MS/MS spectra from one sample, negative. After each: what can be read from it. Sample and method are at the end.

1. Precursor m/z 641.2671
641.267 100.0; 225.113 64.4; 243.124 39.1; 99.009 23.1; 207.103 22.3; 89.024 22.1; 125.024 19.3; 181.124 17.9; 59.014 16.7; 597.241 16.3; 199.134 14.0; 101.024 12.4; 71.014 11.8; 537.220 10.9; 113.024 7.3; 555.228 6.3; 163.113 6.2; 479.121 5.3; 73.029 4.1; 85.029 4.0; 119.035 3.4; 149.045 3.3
C27H45O17-; most likely C27H46O17 as [M-H]-. No structure assigned. Energy setting: 27.5.
Fragment ions: m/z 641.267 C27H45O17- precursor; m/z 597.241 C25H41O16- (loss of C2H4O); m/z 555.228 C23H39O15- (loss of C4H6O2); m/z 537.220 C23H37O14-; m/z 243.124 C12H19O5-; m/z 225.113 C12H17O4-; m/z 207.103 C12H15O3-; m/z 199.134 C11H19O3-; m/z 181.124 C11H17O2-; m/z 163.113 C11H15O-; m/z 149.045 C5H9O5-; m/z 125.024 C6H5O3-; m/z 119.035 C4H7O4-; m/z 113.024 C5H5O3-; m/z 101.024 C4H5O3-; m/z 99.009 C4H3O3-; m/z 89.024 C3H5O3-; m/z 85.029 C4H5O2-; m/z 73.029 C3H5O2-; m/z 71.014 C3H3O2-; m/z 59.014 C2H3O2-

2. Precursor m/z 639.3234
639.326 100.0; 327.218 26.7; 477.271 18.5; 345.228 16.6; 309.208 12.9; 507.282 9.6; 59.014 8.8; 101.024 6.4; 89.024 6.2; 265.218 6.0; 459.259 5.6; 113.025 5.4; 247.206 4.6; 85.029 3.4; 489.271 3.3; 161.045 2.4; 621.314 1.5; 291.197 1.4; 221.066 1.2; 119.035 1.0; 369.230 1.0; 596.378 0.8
C29H51O15-; most likely C29H52O15 as [M-H]-. No structure assigned. Energy setting: 27.5.
Fragment ions: m/z 639.326 C29H51O15- precursor; m/z 621.314 C29H49O14- (loss of H2O); m/z 507.282 C24H43O11-; m/z 489.271 C24H41O10-; m/z 477.271 C23H41O10-; m/z 345.228 C18H33O6-; m/z 327.218 C18H31O5-; m/z 309.208 C18H29O4-; m/z 291.197 C18H27O3-; m/z 265.218 C17H29O2-; m/z 221.066 C8H13O7-; m/z 161.045 C6H9O5-; m/z 113.025 C5H5O3-; m/z 101.024 C4H5O3-; m/z 89.024 C3H5O3-; m/z 85.029 C4H5O2-; m/z 59.014 C2H3O2-

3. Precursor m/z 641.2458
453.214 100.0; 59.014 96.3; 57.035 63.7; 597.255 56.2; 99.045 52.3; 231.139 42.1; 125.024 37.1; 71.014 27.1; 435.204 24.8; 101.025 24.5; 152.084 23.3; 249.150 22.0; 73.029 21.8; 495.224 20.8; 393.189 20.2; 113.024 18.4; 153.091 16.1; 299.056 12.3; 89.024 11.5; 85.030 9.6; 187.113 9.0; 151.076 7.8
Composition C30H41O15-; not identified further. Energy setting: 27.5.
Fragment ions: m/z 597.255 C29H41O13- (loss of CO2); m/z 495.224 C25H35O10-; m/z 453.214 C23H33O9-; m/z 435.204 C23H31O8-; m/z 299.056 C16H11O6-; m/z 249.150 C15H21O3-; m/z 231.139 C15H19O2-; m/z 187.113 C13H15O-; m/z 152.084 C9H12O2-•; m/z 125.024 C6H5O3-; m/z 113.024 C5H5O3-; m/z 101.025 C4H5O3-; m/z 99.045 C5H7O2-; m/z 89.024 C3H5O3-; m/z 85.030 C4H5O2-; m/z 73.029 C3H5O2-; m/z 71.014 C3H3O2-; m/z 59.014 C2H3O2-; m/z 57.035 C3H5O-

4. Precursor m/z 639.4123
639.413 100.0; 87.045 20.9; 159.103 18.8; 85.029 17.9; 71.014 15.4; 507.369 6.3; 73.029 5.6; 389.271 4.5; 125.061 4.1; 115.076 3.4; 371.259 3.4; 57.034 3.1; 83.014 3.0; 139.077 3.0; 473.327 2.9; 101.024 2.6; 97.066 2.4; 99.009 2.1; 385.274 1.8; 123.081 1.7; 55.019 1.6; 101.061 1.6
C35H59O10-; most likely C35H60O10 as [M-H]-. No structure assigned. Energy setting: 27.5.
Fragment ions: m/z 639.413 C35H59O10- precursor; m/z 507.369 C30H51O6-; m/z 473.327 C29H45O5-; m/z 389.271 C24H37O4-; m/z 385.274 C25H37O3-; m/z 371.259 C24H35O3-; m/z 159.103 C8H15O3-; m/z 139.077 C8H11O2-; m/z 125.061 C7H9O2-; m/z 123.081 C8H11O-; m/z 115.076 C6H11O2-; m/z 101.061 C5H9O2-; m/z 101.024 C4H5O3-; m/z 99.009 C4H3O3-; m/z 97.066 C6H9O-; m/z 87.045 C4H7O2-; m/z 85.029 C4H5O2-; m/z 83.014 C4H3O2-; m/z 73.029 C3H5O2-; m/z 71.014 C3H3O2-; m/z 57.034 C3H5O-; m/z 55.019 C3H3O-

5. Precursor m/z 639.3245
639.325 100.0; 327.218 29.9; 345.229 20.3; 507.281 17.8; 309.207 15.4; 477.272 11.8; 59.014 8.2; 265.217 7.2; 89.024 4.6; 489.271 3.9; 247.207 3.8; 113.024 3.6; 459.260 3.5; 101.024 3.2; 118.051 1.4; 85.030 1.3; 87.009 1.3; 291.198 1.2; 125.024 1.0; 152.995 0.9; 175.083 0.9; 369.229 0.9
C29H51O15-; most likely C29H52O15 as [M-H]-. No structure assigned. Energy setting: 27.5.
Fragment ions: m/z 639.325 C29H51O15- precursor; m/z 507.281 C24H43O11-; m/z 489.271 C24H41O10-; m/z 477.272 C23H41O10-; m/z 459.260 C23H39O9-; m/z 345.229 C18H33O6-; m/z 327.218 C18H31O5-; m/z 309.207 C18H29O4-; m/z 291.198 C18H27O3-; m/z 265.217 C17H29O2-; m/z 247.207 C17H27O-; m/z 113.024 C5H5O3-; m/z 101.024 C4H5O3-; m/z 89.024 C3H5O3-; m/z 87.009 C3H3O3-; m/z 85.030 C4H5O2-; m/z 59.014 C2H3O2-

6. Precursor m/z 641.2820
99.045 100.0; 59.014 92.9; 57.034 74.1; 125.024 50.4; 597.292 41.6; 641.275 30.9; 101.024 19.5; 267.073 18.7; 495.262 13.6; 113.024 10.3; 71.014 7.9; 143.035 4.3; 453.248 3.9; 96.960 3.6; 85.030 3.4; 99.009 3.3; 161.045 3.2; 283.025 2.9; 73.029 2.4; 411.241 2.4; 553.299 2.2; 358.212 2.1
C31H45O14-; most likely C31H46O14 as [M-H]-. No structure assigned. Energy setting: 27.5.
Fragment ions: m/z 641.275 C31H45O14- precursor; m/z 597.292 C30H45O12- (loss of CO2); m/z 495.262 C26H39O9-; m/z 267.073 C9H15O9-; m/z 143.035 C6H7O4-; m/z 125.024 C6H5O3-; m/z 113.024 C5H5O3-; m/z 101.024 C4H5O3-; m/z 99.045 C5H7O2-; m/z 71.014 C3H3O2-; m/z 59.014 C2H3O2-; m/z 57.034 C3H5O-

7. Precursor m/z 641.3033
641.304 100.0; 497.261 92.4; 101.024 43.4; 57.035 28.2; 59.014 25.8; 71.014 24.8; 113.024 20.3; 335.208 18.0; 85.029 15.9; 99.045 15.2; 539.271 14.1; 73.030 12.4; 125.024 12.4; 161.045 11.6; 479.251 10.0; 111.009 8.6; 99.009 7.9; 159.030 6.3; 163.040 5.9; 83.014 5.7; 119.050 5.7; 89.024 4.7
Best ion formula, uncertain: C28H49O16-. Energy setting: 27.5.
Fragment ions: m/z 641.304 C28H49O16- precursor; m/z 539.271 C24H43O13-; m/z 497.261 C22H41O12-; m/z 479.251 C22H39O11-; m/z 335.208 C16H31O7-; m/z 163.040 C9H7O3-; m/z 161.045 C6H9O5-; m/z 159.030 C6H7O5-; m/z 125.024 C6H5O3-; m/z 119.050 C8H7O-; m/z 113.024 C5H5O3-; m/z 111.009 C5H3O3-; m/z 101.024 C4H5O3-; m/z 99.045 C5H7O2-; m/z 99.009 C4H3O3-; m/z 89.024 C3H5O3-; m/z 85.029 C4H5O2-; m/z 83.014 C4H3O2-; m/z 73.030 C3H5O2-; m/z 71.014 C3H3O2-; m/z 59.014 C2H3O2-; m/z 57.035 C3H5O-

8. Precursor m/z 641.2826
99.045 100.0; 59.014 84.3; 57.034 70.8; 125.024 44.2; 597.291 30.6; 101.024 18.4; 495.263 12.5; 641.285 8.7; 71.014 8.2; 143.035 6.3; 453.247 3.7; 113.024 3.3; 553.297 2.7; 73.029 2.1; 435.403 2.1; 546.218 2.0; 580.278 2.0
C31H45O14-; most likely C31H46O14 as [M-H]-. No structure assigned. Energy setting: 27.5.
Fragment ions: m/z 641.285 C31H45O14- precursor; m/z 597.291 C30H45O12- (loss of CO2); m/z 143.035 C6H7O4-; m/z 125.024 C6H5O3-; m/z 101.024 C4H5O3-; m/z 99.045 C5H7O2-; m/z 71.014 C3H3O2-; m/z 59.014 C2H3O2-; m/z 57.034 C3H5O-

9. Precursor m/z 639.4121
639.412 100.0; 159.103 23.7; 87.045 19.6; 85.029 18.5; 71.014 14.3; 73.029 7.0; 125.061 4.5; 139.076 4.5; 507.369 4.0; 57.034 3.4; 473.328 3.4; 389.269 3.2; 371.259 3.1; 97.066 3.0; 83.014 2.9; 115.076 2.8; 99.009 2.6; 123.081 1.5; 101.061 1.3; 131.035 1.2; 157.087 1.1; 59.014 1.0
C35H59O10-; most likely C35H60O10 as [M-H]-. No structure assigned. Energy setting: 27.5.
Fragment ions: m/z 639.412 C35H59O10- precursor; m/z 507.369 C30H51O6-; m/z 473.328 C29H45O5-; m/z 389.269 C24H37O4-; m/z 371.259 C24H35O3-; m/z 159.103 C8H15O3-; m/z 157.087 C8H13O3-; m/z 139.076 C8H11O2-; m/z 131.035 C5H7O4-; m/z 125.061 C7H9O2-; m/z 123.081 C8H11O-; m/z 115.076 C6H11O2-; m/z 101.061 C5H9O2-; m/z 99.009 C4H3O3-; m/z 97.066 C6H9O-; m/z 87.045 C4H7O2-; m/z 85.029 C4H5O2-; m/z 83.014 C4H3O2-; m/z 73.029 C3H5O2-; m/z 71.014 C3H3O2-; m/z 59.014 C2H3O2-; m/z 57.034 C3H5O-

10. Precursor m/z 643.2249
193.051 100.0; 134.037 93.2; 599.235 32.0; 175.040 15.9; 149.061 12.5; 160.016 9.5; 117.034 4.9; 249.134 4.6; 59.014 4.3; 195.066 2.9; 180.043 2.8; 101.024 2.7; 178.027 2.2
C29H39O16-; most likely C29H40O16 as [M-H]-. No structure assigned. Energy setting: 27.5.
Fragment ions: m/z 599.235 C28H39O14- (loss of CO2); m/z 193.051 C10H9O4-; m/z 175.040 C10H7O3-; m/z 149.061 C9H9O2-; m/z 134.037 C8H6O2-•; m/z 117.034 C8H5O-; m/z 59.014 C2H3O2-

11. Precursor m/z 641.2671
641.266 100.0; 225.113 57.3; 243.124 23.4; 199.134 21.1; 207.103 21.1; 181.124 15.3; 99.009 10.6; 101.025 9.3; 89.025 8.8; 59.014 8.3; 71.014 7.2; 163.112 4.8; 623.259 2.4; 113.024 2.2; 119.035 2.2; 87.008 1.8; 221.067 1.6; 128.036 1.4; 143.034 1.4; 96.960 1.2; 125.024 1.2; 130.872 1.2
C27H45O17-; most likely C27H46O17 as [M-H]-. No structure assigned. Energy setting: 27.5.
Fragment ions: m/z 641.266 C27H45O17- precursor; m/z 243.124 C12H19O5-; m/z 225.113 C12H17O4-; m/z 207.103 C12H15O3-; m/z 199.134 C11H19O3-; m/z 181.124 C11H17O2-; m/z 163.112 C11H15O-; m/z 101.025 C4H5O3-; m/z 99.009 C4H3O3-; m/z 89.025 C3H5O3-; m/z 71.014 C3H3O2-; m/z 59.014 C2H3O2-

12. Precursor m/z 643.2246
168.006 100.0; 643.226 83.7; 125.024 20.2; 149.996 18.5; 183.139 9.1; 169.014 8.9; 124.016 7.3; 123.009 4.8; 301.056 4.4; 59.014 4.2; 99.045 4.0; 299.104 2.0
C29H39O16-; most likely C29H40O16 as [M-H]-. No structure assigned. Energy setting: 27.5.
Fragment ions: m/z 643.226 C29H39O16- precursor; m/z 301.056 C12H13O9-; m/z 183.139 C11H19O2-; m/z 169.014 C7H5O5-; m/z 168.006 C7H4O5-•; m/z 125.024 C6H5O3-; m/z 99.045 C5H7O2-; m/z 59.014 C2H3O2-

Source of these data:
Source given for the study: Astragalus membranaceus
Instrument: Q Exactive
Project: Reference metabolome of Astragalus membranaceus, several tissues, redundant spectra removed
